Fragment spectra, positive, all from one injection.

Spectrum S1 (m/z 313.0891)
313.0890:100[C12H18NaO8+ (precursor)] 159.0653:24[C7H11O4+] 155.0314:23[C5H8NaO4+] 181.0472:22[C7H10NaO4+] 99.0442:8[C5H7O2+] 248.9005:6 192.9107:5 266.9107:5 220.9061:2 84.9598:2 91.0537:1[C7H7+] 174.9004:1 242.8057:1 109.0866:1
Which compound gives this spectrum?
Ion C12H18NaO8+, likely [M+Na]+ of C12H18O8; structure open. (p = 0.97). RT 6.0 min.
Structure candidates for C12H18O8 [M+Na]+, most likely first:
- COC(=O)CCC(=O)OCCOC(=O)CCC(=O)OC (0.17)
- 2-(2-acetyloxypropanoyloxy)ethyl 2-acetyloxypropanoate, CC(=O)OC(C)C(=O)OCCOC(=O)C(C)OC(C)=O (0.11)
- 2,3-diacetyloxypropyl 2-acetyloxypropanoate, CC(=O)OCC(COC(=O)C(C)OC(C)=O)OC(C)=O (0.10)
- 2-(3-acetyloxypropanoyloxy)ethyl 3-acetyloxypropanoate, CC(=O)OCCC(=O)OCCOC(=O)CCOC(C)=O (0.09)
- none of these (0.53)

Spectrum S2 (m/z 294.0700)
277.0432:100[C11H18BrO3+ loss of NH3] 107.0856:80[C8H11+] 135.0805:78[C9H11O+] 251.0277:63[C9H16BrO3+ loss of C2H5N] 93.0699:41[C7H9+] 79.0545:36[C6H7+] 153.0911:32[C9H13O2+] 250.0439:29[C9H17BrNO2+ loss of C2H4O] 170.1175:28[C9H16NO2+] 197.1172:24 214.1441:19[C11H20NO3+ loss of HBr] 125.0961:19[C8H13O+] 152.1069:18[C9H14NO+] 99.0440:16[C5H7O2+] 233.0171:15[C9H14BrO2+ loss of C2H7NO] 81.0700:12[C6H9+] 111.0805:10[C7H11O+] 232.0328:10[C9H15BrNO+ loss of C2H6O2] 91.0542:8[C7H7+] 117.0696:8[C9H9+] 294.0694:7[C11H21BrNO3+ (precursor)] 187.0118:6[C8H12Br+] 87.0441:6[C4H7O2+] 179.1068:5 97.1011:4[C7H13+]
Identity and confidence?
Ion C11H21BrNO3+, likely [M+H]+ of C11H20BrNO3; structure open. (p = 0.95). RT 6.5 min.

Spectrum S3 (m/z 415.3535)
228.2323:100[C14H30NO+] 415.3532:78[C23H47N2O4+ (precursor)] 214.1437:26[C11H20NO3+] 88.0758:9[C4H10NO+] 102.0914:6[C5H12NO+] 170.1178:4[C9H16NO2+] 397.3421:4[C23H45N2O3+ loss of H2O]
Identity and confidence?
Best ion formula, uncertain: C23H47N2O4+. (p = 0.73). RT 8.2 min.

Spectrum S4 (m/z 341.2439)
295.2376:100[C17H31N2O2+ loss of CH2O2] 261.1847:73[C17H25O2+ loss of CH8N2O2] 278.2113:52[C17H28NO2+ loss of CH5NO2] 243.1743:25[C17H23O+ loss of CH10N2O3] 260.2008:23[C17H26NO+ loss of CH7NO3] 225.1640:19[C17H21+] 323.2328:13[C18H31N2O3+ loss of H2O] 159.1169:13[C12H15+] 145.1012:11[C11H13+] 305.2213:9[C18H29N2O2+ loss of 2 H2O] 149.0959:9[C10H13O+] 163.1117:8[C11H15O+] 133.1012:8[C10H13+] 131.0856:8[C10H11+] 215.1793:7[C16H23+] 135.0805:7[C9H11O+] 201.1637:7[C15H21+] 277.2267:6[C17H29N2O+ loss of CH2O2 + H2O] 119.0857:6[C9H11+] 233.1905:5[C16H25O+] 121.1010:5[C9H13+] 91.0543:5[C7H7+] 95.0853:4[C7H11+] 93.0698:4[C7H9+] 107.0855:4[C8H11+]
Identity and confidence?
Ion formula C18H33N2O4+; adduct and structure open. (p = 0.99). RT 6.4 min.

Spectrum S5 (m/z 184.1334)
121.1013:100[C9H13+ loss of CH5NO2] 184.1333:76[C10H18NO2+ (precursor)] 138.1278:61[C9H16N+ loss of CH2O2] 139.1118:53[C9H15O+ loss of CH3NO] 93.0700:50[C7H9+ loss of C3H9NO2] 97.1013:34[C7H13+ loss of C3H5NO2] 81.0701:26[C6H9+] 142.0500:21 156.1383:21[C9H18NO+ loss of CO] 79.0544:19[C6H7+] 107.0855:18[C8H11+ loss of C2H7NO2] 97.0649:15[C6H9O+ loss of C4H9NO] 149.0965:15[C10H13O+ loss of H2O + NH3] 100.0760:14[C5H10NO+ loss of C5H8O] 111.1170:13[C8H15+ loss of C2H3NO2] 95.0856:13[C7H11+ loss of C3H7NO2] 131.0859:11[C10H11+ loss of 2 H2O + NH3] 86.0604:10[C4H8NO+ loss of C6H10O] 83.0491:10[C5H7O+] 135.0801:8[C9H11O+ loss of CH7NO] 152.0708:8 124.0755:7[C7H10NO+ loss of C3H8O] 113.9641:6 137.9709:6 166.1228:6[C10H16NO+ loss of H2O] 114.1274:6[C7H16N+ loss of C3H2O2]
Annotation?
Ion formula C10H18NO2+; adduct and structure open. (p = 1.00). RT 4.9 min.

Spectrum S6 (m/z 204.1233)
123.0805:100[C8H11O+ loss of CH7NO3] 187.0966:77[C9H15O4+ loss of NH3] 141.0910:35[C8H13O2+ loss of CH5NO2] 169.0861:29[C9H13O3+ loss of H2O + NH3] 151.0755:27[C9H11O2+ loss of 2 H2O + NH3] 95.0856:21[C7H11+] 81.0701:18[C6H9+] 79.0544:9[C6H7+] 105.0700:8[C8H9+ loss of CH9NO4]
Best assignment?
Ion formula C9H18NO4+; adduct and structure open. (p = 1.00). RT 4.0 min.

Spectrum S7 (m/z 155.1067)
109.1012:100[C8H13+ loss of CH2O2] 81.0701:42[C6H9+ loss of C3H6O2] 113.9637:31 83.0857:18[C6H11+ loss of C3H4O2] 131.9743:16 91.0543:14[C7H7+ loss of C2H8O2] 95.0855:10[C7H11+ loss of C2H4O2] 111.0804:9[C7H11O+ loss of C2H4O] 90.9477:8 93.0699:8[C7H9+ loss of C2H6O2] 85.0649:7[C5H9O+ loss of C4H6O] 107.0857:6[C8H11+ loss of CH4O2] 79.0544:5[C6H7+ loss of C3H8O2] 119.0856:4[C9H11+ loss of 2 H2O]
What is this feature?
Ion C9H15O2+, likely [M+H]+ of C9H14O2; structure open. (p = 0.92). RT 4.2 min.
Structure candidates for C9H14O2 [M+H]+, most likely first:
- 3-ethyl-2-ethylidenepentanedial, CC=C(C=O)C(CC)CC=O (0.06)
- 5,5-dimethyl-3-methylideneoxepan-2-one, C=C1CC(C)(C)CCOC1=O (0.03)
- 3-methylidene-4-propan-2-yloxan-2-one, C=C1C(=O)OCCC1C(C)C (0.03)
- none of these (0.88)

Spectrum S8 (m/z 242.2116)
242.2117:100[C14H28NO2+ (precursor)] 210.1855:24[C13H24NO+ loss of CH4O] 95.0856:22[C7H11+] 109.1013:14[C8H13+] 81.0701:13[C6H9+] 175.1482:12[C13H19+ loss of CH9NO2] 225.1852:9[C14H25O2+ loss of NH3] 83.0857:9[C6H11+] 133.1013:7[C10H13+] 93.0699:7[C7H9+] 119.0857:5[C9H11+] 97.1013:5[C7H13+] 105.0700:4[C8H9+] 193.1588:4[C13H21O+ loss of CH7NO] 147.1170:4[C11H15+ loss of C3H13NO2] 111.0807:4[C7H11O+] 107.0857:3[C8H11+] 97.0649:3[C6H9O+] 79.0544:3[C6H7+] 192.1750:3[C13H22N+ loss of CH6O2] 149.1325:3[C11H17+ loss of C3H11NO2] 130.1591:3[C8H20N+] 123.1166:3[C9H15+] 91.0543:3[C7H7+] 121.1014:2[C9H13+]
What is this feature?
Ion formula C14H28NO2+; adduct and structure open. (p = 1.00). RT 9.3 min.

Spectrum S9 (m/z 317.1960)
111.0441:100[C6H7O2+] 101.0598:86[C5H9O2+] 129.0547:82[C6H9O3+] 153.1275:73[C10H17O+] 147.0653:60[C6H11O4+] 135.1169:58[C10H15+] 171.1380:46[C10H19O2+] 281.1748:22[C16H25O4+ loss of 2 H2O] 83.0492:18[C5H7O+] 97.0648:12[C6H9O+] 93.0699:11[C7H9+] 107.0856:10[C8H11+] 81.0700:9[C6H9+] 95.0855:8[C7H11+] 299.1851:7[C16H27O5+ loss of H2O] 109.1010:4[C8H13+]
What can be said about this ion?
Ion C16H29O6+, likely [M+H]+ of C16H28O6; structure open. (p = 0.97). RT 8.5 min.

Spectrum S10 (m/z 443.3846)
256.2635:100[C16H34NO+] 443.3846:81[C25H51N2O4+ (precursor)] 214.1439:26[C11H20NO3+] 88.0759:6[C4H10NO+] 102.0915:6[C5H12NO+] 425.3713:5 170.1180:4[C9H16NO2+]
Annotation?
Best ion formula, uncertain: C25H51N2O4+. (p = 0.51). RT 9.3 min.

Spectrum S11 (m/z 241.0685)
181.0472:100[C7H10NaO4+ loss of C2H4O2] 241.0686:79[C9H14NaO6+ (precursor)] 159.0654:24[C7H11O4+ loss of C2H3NaO2] 135.0808:11 95.0855:11[C7H11+] 109.1017:10 163.0758:10 223.0962:9 107.0859:8 121.1007:6 81.0699:5[C6H9+] 126.0285:5 111.0803:5[C7H11O+] 90.9080:5
Annotation?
[M+Na]+ of C9H14O6: triacetin, CC(=O)OCC(COC(C)=O)OC(C)=O, or an isomer much like it. Class: Glycerolipids. (p = 0.92). RT 4.9 min.
Structure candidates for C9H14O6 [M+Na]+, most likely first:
- triacetin, CC(=O)OCC(COC(C)=O)OC(C)=O (0.43)
- none of these (0.57)

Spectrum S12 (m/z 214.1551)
154.1227:100[C9H16NO+ loss of CH4N2O] 171.1492:34[C9H19N2O+ loss of HNCO] 109.1012:13[C8H13+] 137.0961:9[C9H13O+ loss of CH7N3O]
Best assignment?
Ion C10H20N3O2+, likely [M+H]+ of C10H19N3O2; structure open. (p = 0.89). RT 2.9 min.
Structure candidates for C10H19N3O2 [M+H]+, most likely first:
- 6-[(4S,5R)-5-methyl-2-oxoimidazolidin-4-yl]hexanamide, CC1NC(=O)NC1CCCCCC(N)=O (0.10)
- none of these (0.90)

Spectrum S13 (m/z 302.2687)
302.2687:100[C17H36NO3+ (precursor)] 256.2635:24[C16H34NO+ loss of CH2O2] 230.2480:14[C14H32NO+ loss of C3H4O2] 88.0758:10[C4H10NO+] 102.0913:5[C5H12NO+] 284.2588:2[C17H34NO2+ loss of H2O] 134.0810:2[C5H12NO3+] 267.1955:2 212.2374:2[C14H30N+ loss of C3H6O3]
Annotation?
Ion C17H36NO3+, likely [M+H]+ of C17H35NO3; structure open. Class: Carboxylic acids and derivatives. (p = 0.76). RT 9.1 min.
Structure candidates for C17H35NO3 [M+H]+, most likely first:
- 2-[dodecyl(2-hydroxyethyl)amino]propanoic acid, CCCCCCCCCCCCN(CCO)C(C)C(=O)O (0.28)
- none of these (0.72)

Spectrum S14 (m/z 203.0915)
139.0753:100[C8H11O2+ loss of CH2O2 + H2O] 167.0704:29[C9H11O3+ loss of 2 H2O] 111.0804:18[C7H11O+ loss of C2H4O4] 93.0699:13[C7H9+] 162.0073:8 84.9598:7 121.0649:6[C8H9O+ loss of CH6O4]
Annotation?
Ion C9H15O5+, likely [M+H]+ of C9H14O5; structure open. (p = 0.89). RT 3.3 min.

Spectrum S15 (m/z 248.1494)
167.1068:100[C10H15O2+ loss of CH7NO3] 213.1123:50[C11H17O4+ loss of H2O + NH3] 195.1017:38[C11H15O3+ loss of 2 H2O + NH3] 177.0912:7[C11H13O2+ loss of H9NO3] 149.0961:6[C10H13O+ loss of CH9NO4] 139.1120:6[C9H15O+]
Annotation?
Ion C11H22NO5+, likely [M+NH4]+ of C11H18O5; structure open. (p = 0.99). RT 5.0 min.
Structure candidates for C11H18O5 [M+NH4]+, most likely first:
- 4-oxoundecanedioic acid, O=C(O)CCCCCCC(=O)CCC(=O)O (in silico) (0.13)
- 6-oxoundecanedioic acid, O=C(O)CCCCC(=O)CCCCC(=O)O (0.04)
- 5-oxoundecanedioic acid, O=C(O)CCCCCC(=O)CCCC(=O)O (0.03)
- none of these (0.80)

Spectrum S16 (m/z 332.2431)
170.1177:100[C9H16NO2+] 214.1440:59[C11H20NO3+] 125.0962:14[C8H13O+] 107.0856:14[C8H11+] 153.0915:12[C9H13O2+] 135.0804:11[C9H11O+] 142.1229:11[C8H16NO+] 97.1013:10[C7H13+] 152.1068:6[C9H14NO+] 124.1123:6[C8H14N+] 259.1538:5[C13H23O5+ loss of C4H11N] 149.0597:5[C9H9O2+]
Identity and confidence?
Ion C17H34NO5+, likely [M+H]+ of C17H33NO5; structure open. Class: Fatty Acyls. (p = 0.95). RT 8.3 min.
Structure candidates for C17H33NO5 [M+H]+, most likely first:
- CCCCOCCOCCOC(=O)CCCCCCCC(N)=O (in silico) (0.21)
- none of these (0.79)

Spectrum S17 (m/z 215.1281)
215.1276:100[C11H19O4+ (precursor)] 133.1011:99[C10H13+ loss of CH6O4] 151.1118:56[C10H15O+ loss of CH2O2 + H2O] 109.1012:24[C8H13+] 91.0542:20[C7H7+] 161.0962:20 107.0855:12[C8H11+] 105.0698:12[C8H9+] 179.1068:9 81.0700:7[C6H9+] 197.1161:7 143.0857:5 119.0850:5 93.0698:5[C7H9+] 123.1169:5[C9H15+ loss of C2H4O4]
Best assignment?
Formula C11H18O4, ion [M+H]+. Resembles 2-Undecenedioic acid (C(CCC=CC(=O)O)CCCCC(=O)O) but not peak for peak; possibly an isomer. (Lipids and lipid-like molecules > Fatty Acyls). RT 6.0 min.

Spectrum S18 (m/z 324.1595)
324.1593:100[C20H22NO3+ (precursor)] 237.0912:63[C16H13O2+ loss of C4H9NO] 265.0859:39[C17H13O3+ loss of C3H9N] 193.1013:13[C15H13+] 178.0777:12[C14H10+•] 221.0965:12[C16H13O+] 191.0853:8[C15H11+] 219.0811:8[C16H11O+] 283.0971:4 247.0756:4[C17H11O2+ loss of C3H11NO]
What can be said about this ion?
Ion formula C20H22NO3+; adduct and structure open. (p = 1.00). RT 5.0 min.

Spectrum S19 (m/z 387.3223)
200.2009:100[C12H26NO+] 387.3220:76[C21H43N2O4+ (precursor)] 214.1438:26[C11H20NO3+] 170.1175:11[C9H16NO2+] 102.0911:9[C5H12NO+] 88.0759:9[C4H10NO+] 369.3124:6[C21H41N2O3+ loss of H2O]
Identity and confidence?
Best ion formula, uncertain: C21H43N2O4+. (p = 0.63). RT 7.0 min.

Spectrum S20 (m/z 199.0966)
181.0859:100[C10H13O3+ loss of H2O] 153.0911:60[C9H13O2+ loss of CH2O2] 139.0754:45[C8H11O2+ loss of C2H4O2] 125.0025:9 100.0756:6 109.0649:5[C7H9O+ loss of C3H6O3] 106.9919:5 158.0028:5
Annotation?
Level 3: related to the [M+H]+ ion of Terrein, CCCC1CC(=O)C(=O)C1=O, with +C2H4O (+44.0262 Da). That gives C10H14O4 ([M+H]+). The scaffold is a hypothesis. RT 3.7 min.

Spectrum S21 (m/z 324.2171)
324.2167:100[C18H30NO4+ (precursor)] 306.2062:60[C18H28NO3+ loss of H2O] 143.0703:50[C7H11O3+] 169.1012:47[C13H13+] 93.0702:36[C7H9+] 204.1385:31[C13H18NO+] 97.0648:29[C6H9O+] 161.0961:28[C11H13O+] 182.1538:25[C11H20NO+] 186.1276:24 143.0855:22[C11H11+] 121.0648:21[C8H9O+] 107.0493:21[C7H7O+] 110.0967:20[C7H12N+] 79.0544:19[C6H7+] 83.0857:18[C6H11+] 91.0543:18[C7H7+] 137.0963:16[C9H13O+] 152.0706:15[C8H10NO2+] 145.1010:14[C11H13+] 222.1498:14[C13H20NO2+] 187.1122:14 81.0701:13[C6H9+] 95.0857:13[C7H11+] 133.1013:13[C10H13+] 268.1543:13[C14H22NO4+ loss of C4H8] 128.1071:12[C7H14NO+] 288.1956:12[C18H26NO2+ loss of 2 H2O]
Best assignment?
Ion C18H30NO4+, likely [M+H]+ of C18H29NO4; structure open. (p = 0.77). RT 8.2 min.

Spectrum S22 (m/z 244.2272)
226.2167:100[C14H28NO+ loss of H2O] 244.2271:30[C14H30NO2+ (precursor)] 100.0757:14[C5H10NO+] 86.0602:6[C4H8NO+]
Identity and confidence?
Ion C14H30NO2+, likely [M+H]+ of C14H29NO2; structure open. (p = 0.95). RT 7.5 min.

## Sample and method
Source given for the study: environmental samples
MS platform: Q Exactive
Material: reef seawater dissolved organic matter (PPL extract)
Extract: solid-phase extraction (PPL)
Setting: coral reef, Moorea
Study: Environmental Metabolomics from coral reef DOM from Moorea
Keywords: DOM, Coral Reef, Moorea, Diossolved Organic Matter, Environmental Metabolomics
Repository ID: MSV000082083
